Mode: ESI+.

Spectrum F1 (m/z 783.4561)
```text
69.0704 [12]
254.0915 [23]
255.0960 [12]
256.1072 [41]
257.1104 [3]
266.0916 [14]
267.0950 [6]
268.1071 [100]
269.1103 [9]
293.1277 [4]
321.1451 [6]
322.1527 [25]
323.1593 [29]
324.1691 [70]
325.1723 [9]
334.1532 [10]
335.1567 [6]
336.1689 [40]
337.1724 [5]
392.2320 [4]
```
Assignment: Composition C48H59N6O4+; not identified further. (p = 0.98). Observed at 9.4 min.
Chance of each structure for C24H29N3O2 [2M+H]+: Neoechinulin D, C=CC(C)(C)c1[nH]c2cc(CC=C(C)C)ccc2c1C=C1N=C(O)C(C)N=C1O 0.18; isoechinulin A, C=CC(C)(C)c1[nH]c2ccc(CC=C(C)C)cc2c1C=C1NC(=O)C(C)NC1=O 0.14; variecolorin G, C=CC(C)(C)c1[nH]c2c(CC=C(C)C)cccc2c1C=C1N=C(O)C(C)N=C1O 0.03; not listed 0.65
Fragment ions: m/z 69.0704 C5H9+; m/z 254.0915 C14H12N3O2+; m/z 255.0960 C9H13N5O4+•; m/z 256.1072 C14H14N3O2+; m/z 266.0916 C15H12N3O2+; m/z 268.1071 C15H14N3O2+; m/z 321.1451 C17H17N6O+; m/z 322.1527 C17H18N6O+•; m/z 323.1593 C14H21N5O4+•; m/z 336.1689 C18H20N6O+•

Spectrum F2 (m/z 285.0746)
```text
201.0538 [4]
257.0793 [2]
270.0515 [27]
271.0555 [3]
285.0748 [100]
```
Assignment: C16H13O5+; most likely C16H12O5 as [M+H]+. No structure assigned. (p = 0.96). Observed at 9.2 min.
Fragment ions: m/z 201.0538 C12H9O3+ (loss of C4H4O2); m/z 270.0515 C15H10O5+•; m/z 285.0748 C16H13O5+ (precursor)

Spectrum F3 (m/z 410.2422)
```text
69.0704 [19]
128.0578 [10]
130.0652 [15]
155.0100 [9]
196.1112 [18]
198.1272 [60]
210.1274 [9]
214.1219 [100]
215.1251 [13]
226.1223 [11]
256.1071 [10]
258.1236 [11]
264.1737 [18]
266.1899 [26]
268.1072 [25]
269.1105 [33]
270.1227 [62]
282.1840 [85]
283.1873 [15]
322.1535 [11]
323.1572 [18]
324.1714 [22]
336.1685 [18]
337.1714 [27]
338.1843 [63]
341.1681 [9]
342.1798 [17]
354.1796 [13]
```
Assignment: C24H32N3O3+; most likely C24H31N3O3 as [M+H]+. No structure assigned. (p = 0.97). Observed at 9.2 min.
Fragment ions: m/z 69.0704 C5H9+; m/z 130.0652 C9H8N+; m/z 196.1112 C14H14N+; m/z 198.1272 C14H16N+; m/z 210.1274 C15H16N+; m/z 214.1219 C14H16NO+; m/z 226.1223 C15H16NO+; m/z 256.1071 C14H14N3O2+; m/z 258.1236 C14H16N3O2+; m/z 264.1737 C19H22N+; m/z 266.1899 C19H24N+; m/z 268.1072 C15H14N3O2+; m/z 270.1227 C15H16N3O2+; m/z 282.1840 C19H24NO+; m/z 322.1535 C19H20N3O2+ (loss of C5H12O); m/z 324.1714 C19H22N3O2+ (loss of C5H10O); m/z 342.1798 C19H24N3O3+ (loss of C5H8); m/z 354.1796 C20H24N3O3+ (loss of C4H8)

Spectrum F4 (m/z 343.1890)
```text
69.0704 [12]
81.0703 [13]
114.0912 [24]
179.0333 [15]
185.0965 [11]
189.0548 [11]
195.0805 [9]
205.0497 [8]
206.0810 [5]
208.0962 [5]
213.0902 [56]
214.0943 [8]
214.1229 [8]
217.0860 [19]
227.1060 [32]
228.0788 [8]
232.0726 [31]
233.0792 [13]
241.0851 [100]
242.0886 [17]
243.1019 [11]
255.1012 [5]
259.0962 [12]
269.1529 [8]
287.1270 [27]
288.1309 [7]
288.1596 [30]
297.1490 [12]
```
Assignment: C21H27O4+; most likely C21H26O4 as [M+H]+. No structure assigned. (p = 0.91). Observed at 9.2 min.
Fragment ions: m/z 69.0704 C5H9+; m/z 81.0703 C6H9+; m/z 179.0333 C9H7O4+; m/z 185.0965 C13H13O+; m/z 189.0548 C11H9O3+; m/z 195.0805 C14H11O+; m/z 205.0497 C11H9O4+; m/z 213.0902 C14H13O2+; m/z 217.0860 C13H13O3+; m/z 227.1060 C15H15O2+; m/z 232.0726 C13H12O4+•; m/z 241.0851 C15H13O3+; m/z 243.1019 C15H15O3+; m/z 255.1012 C16H15O3+ (loss of C5H12O); m/z 259.0962 C15H15O4+ (loss of C6H12); m/z 269.1529 C18H21O2+ (loss of C3H6O2); m/z 287.1270 C17H19O4+ (loss of C4H8); m/z 297.1490 C19H21O3+ (loss of C2H6O)

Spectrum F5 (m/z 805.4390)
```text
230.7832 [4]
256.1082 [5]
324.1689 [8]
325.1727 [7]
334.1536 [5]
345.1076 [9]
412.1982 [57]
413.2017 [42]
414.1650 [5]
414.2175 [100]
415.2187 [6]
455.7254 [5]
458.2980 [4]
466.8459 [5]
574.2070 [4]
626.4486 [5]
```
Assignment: C48H58N6NaO4+; most likely C24H29N3O2 as [2M+Na]+. No structure assigned. Class: Carboxylic acids and derivatives. This ion alone may not settle the call. (p = 0.91). Observed at 9.3 min.
Fragment ions: m/z 256.1082 C14H14N3O2+; m/z 324.1689 C17H23N3NaO2+; m/z 345.1076 C16H14N6NaO2+; m/z 413.2017 C30H25N2+; m/z 458.2980 C24H41N3NaO4+; m/z 626.4486 C44H56N3+

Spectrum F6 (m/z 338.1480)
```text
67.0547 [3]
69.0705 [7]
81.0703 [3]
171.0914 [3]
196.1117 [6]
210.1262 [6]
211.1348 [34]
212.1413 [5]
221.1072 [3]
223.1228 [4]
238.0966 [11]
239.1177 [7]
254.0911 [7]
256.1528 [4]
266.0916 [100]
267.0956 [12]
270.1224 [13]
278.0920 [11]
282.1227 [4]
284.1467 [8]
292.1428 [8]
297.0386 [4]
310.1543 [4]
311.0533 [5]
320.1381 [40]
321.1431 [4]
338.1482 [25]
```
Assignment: C19H20N3O3+; most likely C19H19N3O3 as [M+H]+. No structure assigned. (p = 0.91). Observed at 9.2 min.
Fragment ions: m/z 69.0705 C5H9+; m/z 196.1117 C14H14N+; m/z 211.1348 C15H17N+•; m/z 238.0966 C14H12N3O+; m/z 239.1177 C15H15N2O+ (loss of C4H5NO2); m/z 266.0916 C15H12N3O2+ (loss of C4H8O); m/z 270.1224 C15H16N3O2+ (loss of C4H4O); m/z 278.0920 C16H12N3O2+ (loss of C3H8O); m/z 282.1227 C16H16N3O2+ (loss of C3H4O); m/z 310.1543 C18H20N3O2+ (loss of CO); m/z 320.1381 C19H18N3O2+ (loss of H2O); m/z 338.1482 C19H20N3O3+ (precursor)

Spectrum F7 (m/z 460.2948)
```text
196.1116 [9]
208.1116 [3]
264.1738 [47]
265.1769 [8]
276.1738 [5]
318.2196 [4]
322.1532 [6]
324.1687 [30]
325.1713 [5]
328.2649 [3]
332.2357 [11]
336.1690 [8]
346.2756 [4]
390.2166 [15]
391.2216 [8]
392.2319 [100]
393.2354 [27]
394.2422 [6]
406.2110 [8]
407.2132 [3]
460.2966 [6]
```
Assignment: C29H38N3O2+; most likely C29H37N3O2 as [M+H]+. No structure assigned. (p = 0.94). Observed at 9.3 min.
Fragment ions: m/z 196.1116 C14H14N+; m/z 264.1738 C19H22N+; m/z 276.1738 C20H22N+; m/z 332.2357 C24H30N+; m/z 336.1690 C20H22N3O2+; m/z 390.2166 C24H28N3O2+ (loss of C5H10); m/z 392.2319 C24H30N3O2+ (loss of C5H8); m/z 460.2966 C29H38N3O2+ (precursor)

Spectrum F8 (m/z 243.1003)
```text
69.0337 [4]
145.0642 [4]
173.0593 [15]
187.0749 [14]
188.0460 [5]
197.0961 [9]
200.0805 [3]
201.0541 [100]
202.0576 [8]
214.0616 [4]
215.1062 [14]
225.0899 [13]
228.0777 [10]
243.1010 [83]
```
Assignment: Composition C15H15O3+; not identified further. (p = 0.99). Observed at 9.4 min.
Fragment ions: m/z 69.0337 C4H5O+; m/z 173.0593 C11H9O2+ (loss of C4H6O); m/z 187.0749 C12H11O2+ (loss of C3H4O); m/z 197.0961 C14H13O+ (loss of CH2O2); m/z 201.0541 C12H9O3+ (loss of C3H6); m/z 215.1062 C14H15O2+ (loss of CO); m/z 225.0899 C15H13O2+ (loss of H2O); m/z 243.1010 C15H15O3+ (precursor)

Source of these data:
Organisms in the study include: Bacteria, Fungi
Instrument: Q Exactive Plus
Material: building material coupon swab
Setting: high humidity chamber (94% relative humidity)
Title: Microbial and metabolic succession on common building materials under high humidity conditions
Tags: metabolomics, built environment
